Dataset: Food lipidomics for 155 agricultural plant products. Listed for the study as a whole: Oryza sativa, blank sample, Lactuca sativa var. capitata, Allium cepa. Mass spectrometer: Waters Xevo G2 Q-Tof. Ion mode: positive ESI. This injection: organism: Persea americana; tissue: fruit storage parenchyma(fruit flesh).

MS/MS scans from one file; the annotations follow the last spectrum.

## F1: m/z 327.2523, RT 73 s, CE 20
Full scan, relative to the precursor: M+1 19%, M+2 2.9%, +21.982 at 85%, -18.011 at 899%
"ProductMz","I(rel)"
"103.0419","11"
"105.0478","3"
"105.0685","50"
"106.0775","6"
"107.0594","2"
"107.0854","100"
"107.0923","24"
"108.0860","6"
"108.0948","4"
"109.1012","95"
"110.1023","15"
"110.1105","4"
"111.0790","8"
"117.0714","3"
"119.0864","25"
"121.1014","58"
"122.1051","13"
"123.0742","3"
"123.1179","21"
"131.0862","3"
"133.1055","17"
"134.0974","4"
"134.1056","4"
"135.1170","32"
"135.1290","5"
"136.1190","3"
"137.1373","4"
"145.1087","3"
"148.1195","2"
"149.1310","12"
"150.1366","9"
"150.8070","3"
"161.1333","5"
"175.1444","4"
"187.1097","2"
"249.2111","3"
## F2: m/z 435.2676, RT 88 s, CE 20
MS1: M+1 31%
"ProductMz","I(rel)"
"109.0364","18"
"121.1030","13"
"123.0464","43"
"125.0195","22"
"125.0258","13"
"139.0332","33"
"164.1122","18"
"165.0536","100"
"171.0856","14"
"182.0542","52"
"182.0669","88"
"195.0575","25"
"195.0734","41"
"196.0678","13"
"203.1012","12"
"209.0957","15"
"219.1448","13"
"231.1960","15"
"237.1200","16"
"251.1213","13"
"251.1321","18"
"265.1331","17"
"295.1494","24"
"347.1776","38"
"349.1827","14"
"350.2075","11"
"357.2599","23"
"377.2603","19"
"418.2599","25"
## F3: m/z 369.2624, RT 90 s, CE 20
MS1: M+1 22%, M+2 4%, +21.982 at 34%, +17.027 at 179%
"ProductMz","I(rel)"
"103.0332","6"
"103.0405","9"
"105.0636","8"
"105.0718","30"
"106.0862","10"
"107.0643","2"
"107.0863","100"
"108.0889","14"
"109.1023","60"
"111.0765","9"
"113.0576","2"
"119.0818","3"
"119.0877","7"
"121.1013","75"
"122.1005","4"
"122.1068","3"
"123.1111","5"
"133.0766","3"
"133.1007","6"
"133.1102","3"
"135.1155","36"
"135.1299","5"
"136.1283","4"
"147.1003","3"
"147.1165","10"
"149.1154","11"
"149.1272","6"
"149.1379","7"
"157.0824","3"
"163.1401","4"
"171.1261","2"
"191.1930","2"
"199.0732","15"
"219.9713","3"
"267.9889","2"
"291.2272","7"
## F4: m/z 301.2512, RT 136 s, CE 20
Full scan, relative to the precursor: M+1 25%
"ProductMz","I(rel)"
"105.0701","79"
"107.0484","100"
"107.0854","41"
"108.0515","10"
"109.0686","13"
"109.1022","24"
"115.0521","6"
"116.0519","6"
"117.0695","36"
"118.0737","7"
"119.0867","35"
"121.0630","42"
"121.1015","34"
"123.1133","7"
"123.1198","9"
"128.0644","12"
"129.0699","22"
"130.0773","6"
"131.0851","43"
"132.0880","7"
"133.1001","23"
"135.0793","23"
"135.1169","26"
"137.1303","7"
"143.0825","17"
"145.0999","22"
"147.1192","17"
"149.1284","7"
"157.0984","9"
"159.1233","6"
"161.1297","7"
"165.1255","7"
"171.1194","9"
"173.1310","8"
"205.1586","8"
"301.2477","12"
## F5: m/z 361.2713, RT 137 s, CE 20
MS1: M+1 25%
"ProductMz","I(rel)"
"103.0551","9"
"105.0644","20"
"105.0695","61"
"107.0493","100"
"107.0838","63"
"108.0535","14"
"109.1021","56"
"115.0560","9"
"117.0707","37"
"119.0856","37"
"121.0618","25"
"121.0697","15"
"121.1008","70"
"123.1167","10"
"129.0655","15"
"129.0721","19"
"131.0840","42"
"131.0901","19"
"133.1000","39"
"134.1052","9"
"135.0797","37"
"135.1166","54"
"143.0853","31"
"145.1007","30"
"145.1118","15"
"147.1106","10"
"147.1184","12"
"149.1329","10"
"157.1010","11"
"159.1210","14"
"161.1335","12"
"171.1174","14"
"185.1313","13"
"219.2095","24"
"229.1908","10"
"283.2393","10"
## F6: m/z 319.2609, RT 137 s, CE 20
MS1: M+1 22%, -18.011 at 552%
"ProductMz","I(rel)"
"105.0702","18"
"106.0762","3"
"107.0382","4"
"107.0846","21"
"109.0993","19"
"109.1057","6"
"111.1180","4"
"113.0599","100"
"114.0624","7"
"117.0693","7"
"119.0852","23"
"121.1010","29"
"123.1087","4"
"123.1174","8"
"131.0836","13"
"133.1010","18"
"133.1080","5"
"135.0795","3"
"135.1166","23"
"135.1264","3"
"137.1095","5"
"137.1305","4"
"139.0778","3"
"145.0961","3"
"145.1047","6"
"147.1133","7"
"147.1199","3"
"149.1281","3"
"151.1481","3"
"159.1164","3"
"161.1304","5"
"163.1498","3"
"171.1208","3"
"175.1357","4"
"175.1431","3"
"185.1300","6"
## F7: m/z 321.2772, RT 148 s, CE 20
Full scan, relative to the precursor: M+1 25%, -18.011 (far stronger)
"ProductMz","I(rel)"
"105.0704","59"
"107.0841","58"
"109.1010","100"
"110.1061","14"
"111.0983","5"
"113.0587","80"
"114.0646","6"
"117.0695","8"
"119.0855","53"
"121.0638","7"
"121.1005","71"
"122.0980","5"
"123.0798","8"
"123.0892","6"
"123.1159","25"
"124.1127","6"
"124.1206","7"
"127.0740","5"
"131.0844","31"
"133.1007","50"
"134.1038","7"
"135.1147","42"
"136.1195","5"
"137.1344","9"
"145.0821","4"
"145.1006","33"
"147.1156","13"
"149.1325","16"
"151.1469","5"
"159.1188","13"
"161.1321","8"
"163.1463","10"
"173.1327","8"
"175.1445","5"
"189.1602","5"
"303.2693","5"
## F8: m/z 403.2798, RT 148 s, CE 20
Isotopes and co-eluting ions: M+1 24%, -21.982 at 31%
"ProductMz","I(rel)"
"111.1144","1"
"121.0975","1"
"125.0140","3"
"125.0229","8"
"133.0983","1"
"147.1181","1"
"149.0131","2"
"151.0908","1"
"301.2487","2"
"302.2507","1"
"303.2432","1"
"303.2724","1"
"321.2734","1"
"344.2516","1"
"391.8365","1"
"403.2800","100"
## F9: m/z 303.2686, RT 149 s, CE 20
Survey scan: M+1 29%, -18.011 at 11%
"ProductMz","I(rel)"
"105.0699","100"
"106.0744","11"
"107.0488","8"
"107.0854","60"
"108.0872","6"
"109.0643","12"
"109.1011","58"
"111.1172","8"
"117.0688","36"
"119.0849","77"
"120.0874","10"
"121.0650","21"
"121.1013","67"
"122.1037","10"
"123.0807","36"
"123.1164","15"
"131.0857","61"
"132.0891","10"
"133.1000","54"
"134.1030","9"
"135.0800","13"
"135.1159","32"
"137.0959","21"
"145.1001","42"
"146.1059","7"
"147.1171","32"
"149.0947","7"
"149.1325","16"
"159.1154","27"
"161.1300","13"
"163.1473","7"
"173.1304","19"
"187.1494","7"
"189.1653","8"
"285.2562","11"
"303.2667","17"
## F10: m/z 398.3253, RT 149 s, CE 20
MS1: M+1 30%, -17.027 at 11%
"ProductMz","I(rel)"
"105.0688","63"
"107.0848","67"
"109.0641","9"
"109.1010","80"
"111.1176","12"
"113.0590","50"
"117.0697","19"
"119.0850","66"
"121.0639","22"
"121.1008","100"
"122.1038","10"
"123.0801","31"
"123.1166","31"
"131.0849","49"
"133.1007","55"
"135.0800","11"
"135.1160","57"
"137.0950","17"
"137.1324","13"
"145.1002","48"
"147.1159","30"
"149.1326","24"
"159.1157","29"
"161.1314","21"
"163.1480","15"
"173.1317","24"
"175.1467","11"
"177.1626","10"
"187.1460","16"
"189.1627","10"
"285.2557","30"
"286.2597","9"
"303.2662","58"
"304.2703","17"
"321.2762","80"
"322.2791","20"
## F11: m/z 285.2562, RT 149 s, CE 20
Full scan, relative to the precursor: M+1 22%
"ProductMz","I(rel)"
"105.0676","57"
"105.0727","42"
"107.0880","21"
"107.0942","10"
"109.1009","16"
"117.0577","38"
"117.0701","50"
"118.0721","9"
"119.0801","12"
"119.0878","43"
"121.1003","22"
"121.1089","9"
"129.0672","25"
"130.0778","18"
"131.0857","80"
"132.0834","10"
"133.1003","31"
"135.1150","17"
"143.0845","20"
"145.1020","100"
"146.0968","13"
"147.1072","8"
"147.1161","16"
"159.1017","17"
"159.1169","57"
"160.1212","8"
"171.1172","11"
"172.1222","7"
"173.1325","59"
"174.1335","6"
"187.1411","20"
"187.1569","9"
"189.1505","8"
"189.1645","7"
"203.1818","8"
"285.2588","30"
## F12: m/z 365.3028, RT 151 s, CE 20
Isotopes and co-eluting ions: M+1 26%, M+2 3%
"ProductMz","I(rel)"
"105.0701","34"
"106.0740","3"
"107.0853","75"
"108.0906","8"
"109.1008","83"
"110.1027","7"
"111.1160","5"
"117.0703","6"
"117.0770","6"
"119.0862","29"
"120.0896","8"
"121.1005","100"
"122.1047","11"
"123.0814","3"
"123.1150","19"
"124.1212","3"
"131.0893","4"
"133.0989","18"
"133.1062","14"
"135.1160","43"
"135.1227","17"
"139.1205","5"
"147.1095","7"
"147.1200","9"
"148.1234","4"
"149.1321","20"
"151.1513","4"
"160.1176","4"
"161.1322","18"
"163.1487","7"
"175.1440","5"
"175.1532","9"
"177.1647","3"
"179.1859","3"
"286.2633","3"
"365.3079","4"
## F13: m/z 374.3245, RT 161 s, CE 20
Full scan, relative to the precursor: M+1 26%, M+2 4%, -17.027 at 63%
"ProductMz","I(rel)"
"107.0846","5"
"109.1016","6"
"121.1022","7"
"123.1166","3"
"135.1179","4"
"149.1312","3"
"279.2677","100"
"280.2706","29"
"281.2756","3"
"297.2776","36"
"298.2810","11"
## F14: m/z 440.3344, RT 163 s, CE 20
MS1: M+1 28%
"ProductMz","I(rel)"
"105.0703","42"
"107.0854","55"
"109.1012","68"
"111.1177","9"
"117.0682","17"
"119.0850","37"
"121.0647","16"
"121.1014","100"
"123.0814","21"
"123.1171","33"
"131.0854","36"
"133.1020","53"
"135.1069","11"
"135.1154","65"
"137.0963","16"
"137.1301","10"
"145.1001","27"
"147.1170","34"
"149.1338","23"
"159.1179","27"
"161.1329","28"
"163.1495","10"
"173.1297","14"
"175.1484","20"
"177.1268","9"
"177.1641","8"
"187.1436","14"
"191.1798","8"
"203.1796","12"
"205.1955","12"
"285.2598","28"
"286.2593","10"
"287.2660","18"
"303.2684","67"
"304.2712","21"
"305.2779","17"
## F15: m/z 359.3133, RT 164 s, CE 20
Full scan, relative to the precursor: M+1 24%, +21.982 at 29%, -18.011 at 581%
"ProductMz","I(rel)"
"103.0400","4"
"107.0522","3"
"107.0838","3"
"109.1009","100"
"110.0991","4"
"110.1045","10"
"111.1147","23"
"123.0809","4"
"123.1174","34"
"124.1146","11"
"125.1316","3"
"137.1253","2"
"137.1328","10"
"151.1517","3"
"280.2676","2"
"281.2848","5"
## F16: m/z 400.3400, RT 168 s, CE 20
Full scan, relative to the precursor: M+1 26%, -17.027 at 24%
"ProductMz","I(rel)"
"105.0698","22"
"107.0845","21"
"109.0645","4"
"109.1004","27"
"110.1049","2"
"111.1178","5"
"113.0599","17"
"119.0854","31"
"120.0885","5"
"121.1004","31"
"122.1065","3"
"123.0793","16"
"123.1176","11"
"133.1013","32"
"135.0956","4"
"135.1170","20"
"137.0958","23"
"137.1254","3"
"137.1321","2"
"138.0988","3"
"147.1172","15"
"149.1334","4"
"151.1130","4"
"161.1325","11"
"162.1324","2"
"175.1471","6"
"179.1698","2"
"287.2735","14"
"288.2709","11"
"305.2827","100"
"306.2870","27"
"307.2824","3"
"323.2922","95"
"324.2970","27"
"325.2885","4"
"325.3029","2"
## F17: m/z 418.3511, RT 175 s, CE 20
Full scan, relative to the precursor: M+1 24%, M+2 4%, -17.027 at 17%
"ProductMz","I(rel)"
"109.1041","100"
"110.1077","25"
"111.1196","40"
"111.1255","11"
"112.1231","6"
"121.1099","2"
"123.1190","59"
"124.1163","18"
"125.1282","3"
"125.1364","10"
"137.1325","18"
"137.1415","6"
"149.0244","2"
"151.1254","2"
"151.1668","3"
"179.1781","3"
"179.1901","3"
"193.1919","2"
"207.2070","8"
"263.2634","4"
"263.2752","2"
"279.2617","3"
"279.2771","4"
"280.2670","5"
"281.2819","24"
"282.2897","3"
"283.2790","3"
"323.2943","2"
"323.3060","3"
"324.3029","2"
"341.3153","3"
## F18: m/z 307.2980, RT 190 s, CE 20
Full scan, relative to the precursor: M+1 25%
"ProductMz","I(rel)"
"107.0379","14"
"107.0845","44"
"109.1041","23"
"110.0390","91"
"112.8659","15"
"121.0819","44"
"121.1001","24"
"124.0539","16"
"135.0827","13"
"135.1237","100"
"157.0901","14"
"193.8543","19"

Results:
F1 (327.2523): The ion is C19H35O4+.
Peak assignments: 107.0854 C8H11+; 109.1012 C8H13+; 119.0864 C9H11+; 161.1333 C12H17+
F2 (435.2676): No annotation.
F3 (369.2624): The ion is C21H37O5+. Confidence 0.97.
Peak assignments: 107.0863 C8H11+; 133.1007 C10H13+; 147.1165 C11H15+
F4 (301.2512): The ion is C21H33O+. Confidence 0.97.
Peak assignments: 105.0701 C8H9+; 107.0484 C7H7O+; 107.0854 C8H11+; 109.1022 C8H13+; 117.0695 C9H9+; 129.0699 C10H9+; 131.0851 C10H11+; 205.1586 C14H21O+ loss of C7H12
F5 (361.2713): The ion is C23H37O3+.
Peak assignments: 103.0551 C8H7+; 105.0695 C8H9+; 107.0493 C7H7O+; 109.1021 C8H13+; 117.0707 C9H9+; 119.0856 C9H11+; 135.0797 C9H11O+; 143.0853 C11H11+; 145.1007 C11H13+; 149.1329 C11H17+; 157.1010 C12H13+; 161.1335 C12H17+; 171.1174 C13H15+; 185.1313 C14H17+; 219.2095 C16H27+
F6 (319.2609): The ion is C21H35O2+. Confidence 0.99.
Peak assignments: 105.0702 C8H9+; 107.0846 C8H11+; 113.0599 C6H9O2+; 117.0693 C9H9+; 119.0852 C9H11+; 133.1010 C10H13+
Structure candidates for C21H34O2 [M+H]+, most likely first: 3alpha-hydroxy-5alpha-pregnan-20-one, CC(=O)C1CCC2C3CCC4CC(O)CCC4(C)C3CCC12C (0.10); none of these (0.90)
F7 (321.2772): The ion is C21H37O2+. Confidence 1.00. Possibly an in-source product of F10.
Peak assignments: 105.0704 C8H9+; 109.1010 C8H13+; 113.0587 C6H9O2+; 117.0695 C9H9+; 119.0855 C9H11+; 121.0638 C8H9O+; 123.0798 C8H11O+; 133.1007 C10H13+; 145.1006 C11H13+; 149.1325 C11H17+; 161.1321 C12H17+; 173.1327 C13H17+; 303.2693 C21H35O+ loss of H2O
F8 (403.2798): Likely formula C23H40O4 ([M+Na]+, ion C23H40NaO4+). Another ion of the same compound would help confirm this. Confidence 0.92.
Peak assignments: 125.0229 C6H5O3+; 301.2487 C19H34NaO+; 403.2800 precursor
F9 (303.2686): The ion is C21H35O+. Confidence 0.99. Co-elutes with F10, which gives this ion as a fragment: possibly formed in the source.
Peak assignments: 105.0699 C8H9+; 107.0488 C7H7O+; 107.0854 C8H11+; 109.0643 C7H9O+; 109.1011 C8H13+; 111.1172 C8H15+; 119.0849 C9H11+; 121.0650 C8H9O+; 123.0807 C8H11O+; 131.0857 C10H11+; 135.0800 C9H11O+; 137.0959 C9H13O+; 147.1171 C11H15+; 149.1325 C11H17+; 163.1473 C12H19+; 187.1494 C14H19+; 285.2562 C21H33+ loss of H2O; 303.2667 precursor
F10 (398.3253): Likely formula C23H40O4 ([M+NH4]+, ion C23H44NO4+).
Peak assignments: 107.0848 C8H11+; 109.0641 C7H9O+; 109.1010 C8H13+; 111.1176 C8H15+; 113.0590 C6H9O2+; 117.0697 C9H9+; 119.0850 C9H11+; 121.0639 C8H9O+; 123.0801 C8H11O+; 131.0849 C10H11+; 133.1007 C10H13+; 135.0800 C9H11O+; 137.1324 C10H17+; 145.1002 C11H13+; 147.1159 C11H15+; 149.1326 C11H17+; 161.1314 C12H17+; 163.1480 C12H19+; 173.1317 C13H17+; 177.1626 C13H21+; 189.1627 C14H21+; 303.2662 C21H35O+ loss of C2H9NO3
F11 (285.2562): The ion is C21H33+. Confidence 1.00.
Peak assignments: 109.1009 C8H13+; 117.0701 C9H9+; 130.0778 C10H10+•; 131.0857 C10H11+; 133.1003 C10H13+; 143.0845 C11H11+; 145.1020 C11H13+; 147.1161 C11H15+; 159.1169 C12H15+; 171.1172 C13H15+; 173.1325 C13H17+; 189.1645 C14H21+ loss of C7H12; 285.2588 precursor
F12 (365.3028): The ion is C23H41O3+.
Peak assignments: 105.0701 C8H9+; 107.0853 C8H11+; 109.1008 C8H13+; 111.1160 C8H15+; 117.0703 C9H9+; 119.0862 C9H11+; 149.1321 C11H17+; 161.1322 C12H17+; 163.1487 C12H19+; 365.3079 precursor
F13 (374.3245): Likely formula C21H40O4 ([M+NH4]+, ion C21H44NO4+).
Peak assignments: 107.0846 C8H11+; 109.1016 C8H13+; 279.2677 C19H35O+ loss of C2H9NO3; 297.2776 C19H37O2+ loss of C2H7NO2
F14 (440.3344): Likely formula C25H42O5 ([M+NH4]+, ion C25H46NO5+).
Peak assignments: 105.0703 C8H9+; 107.0854 C8H11+; 109.1012 C8H13+; 111.1177 C8H15+; 119.0850 C9H11+; 121.0647 C8H9O+; 123.0814 C8H11O+; 131.0854 C10H11+; 133.1020 C10H13+; 137.0963 C9H13O+; 147.1170 C11H15+; 159.1179 C12H15+; 161.1329 C12H17+; 175.1484 C13H19+; 177.1268 C12H17O+; 177.1641 C13H21+; 191.1798 C14H23+; 203.1796 C15H23+; 205.1955 C15H25+; 303.2684 C21H35O+
Structure candidates for C25H42O5 [M+NH4]+, most likely first: CCCCCC=CCC=CCCCCCCCC(=O)CC(COC(C)=O)OC(C)=O (0.07); CCCCCCCC=CCCCCCCCC=C1CC(CO)(COC(C)=O)OC1=O (0.05); none of these (0.88)
F15 (359.3133): Likely formula C21H42O4 ([M+H]+, ion C21H43O4+). Likely class: Fatty Acyls. Confidence 0.94.
Peak assignments: 103.0400 C4H7O3+; 109.1009 C8H13+; 137.1328 C10H17+; 281.2848 C19H37O+ loss of C2H6O3
Structure candidates for C21H42O4 [M+H]+, most likely first: CCCCCCCCCCCCCCCC(O)CC(O)COC(C)=O (in silico) (0.13); 1-O-(2R-methoxy-4Z-heptadecenyl)-glycerol, CCCCCCCCCCCCC=CCC(COCC(O)CO)OC (0.03); none of these (0.84)
F16 (400.3400): Likely formula C23H42O4 ([M+NH4]+, ion C23H46NO4+).
Peak assignments: 105.0698 C8H9+; 107.0845 C8H11+; 109.1004 C8H13+; 111.1178 C8H15+; 113.0599 C6H9O2+; 119.0854 C9H11+; 133.1013 C10H13+; 137.0958 C9H13O+; 147.1172 C11H15+; 161.1325 C12H17+; 175.1471 C13H19+; 287.2735 C21H35+; 305.2827 C21H37O+ loss of C2H9NO3
F17 (418.3511): No annotation.
F18 (307.2980): Unassigned.
